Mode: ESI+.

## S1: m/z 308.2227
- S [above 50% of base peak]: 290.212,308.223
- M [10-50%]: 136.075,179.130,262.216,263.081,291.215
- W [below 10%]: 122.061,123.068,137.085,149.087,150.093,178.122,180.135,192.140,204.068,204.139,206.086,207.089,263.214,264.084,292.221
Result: C18H30NO3+; most likely C18H29NO3 as [M+H]+. No structure assigned. RT = 4.7 min.
Peak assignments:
- 122.061 C7H8NO+
- 136.075 C8H10NO+
- 179.130 C11H17NO+•
- 192.140 C12H18NO+
- 262.216 C17H28NO+
- 290.212 C18H28NO2+
- 308.223 precursor
Structure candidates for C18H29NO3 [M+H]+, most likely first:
- CCCCCc1nc(CCCCCCCC(=O)O)ccc1O (in silico): 7%
- 1-hydroxy-12-(5-hydroxy-6-methylpyridin-2-yl)dodecan-6-one, Cc1nc(CCCCCCC(=O)CCCCCO)ccc1O: 4%
- other: 89%

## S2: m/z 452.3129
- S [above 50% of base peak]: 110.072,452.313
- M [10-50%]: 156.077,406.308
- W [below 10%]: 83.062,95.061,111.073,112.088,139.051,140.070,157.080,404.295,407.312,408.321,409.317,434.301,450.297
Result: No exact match. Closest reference: FA 18:2 amide of histidine ([M+H]+ 418.3064), shifted by +34.0055 (+H2O2). (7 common, 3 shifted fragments) Likely C24H41N3O5, observed as [M+H]+. Reads as two hydroxyls across a double bond. The formula is firmer than the structure. RT = 4.8 min.
Peak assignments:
- 95.061 C5H7N2+
- 110.072 C5H8N3+
- 112.088 C5H10N3+
- 156.077 C6H10N3O2+
- 406.308 C23H40N3O3+
- 434.301 C24H40N3O4+
- 452.313 precursor

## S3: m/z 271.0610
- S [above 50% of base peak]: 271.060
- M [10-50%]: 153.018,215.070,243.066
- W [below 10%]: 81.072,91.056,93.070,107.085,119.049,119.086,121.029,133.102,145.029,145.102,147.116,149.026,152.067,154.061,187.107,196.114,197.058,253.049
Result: Composition C15H11O5+; not identified further. RT = 4.9 min.
Peak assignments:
- 91.056 C7H7+
- 119.049 C8H7O+
- 121.029 C7H5O2+
- 145.029 C9H5O2+
- 153.018 C7H5O4+
- 215.070 C13H11O3+
- 243.066 C14H11O4+
- 271.060 precursor

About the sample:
Species: Mus musculus
Instrument: maXis
Preparation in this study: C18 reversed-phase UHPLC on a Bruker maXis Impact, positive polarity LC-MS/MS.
Study design: Mouse samples analysed by C18 reversed-phase LC-MS/MS in 96-well plate format as part of a SEED project.
Run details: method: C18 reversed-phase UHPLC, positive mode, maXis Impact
Data set: SEED - select analysis files
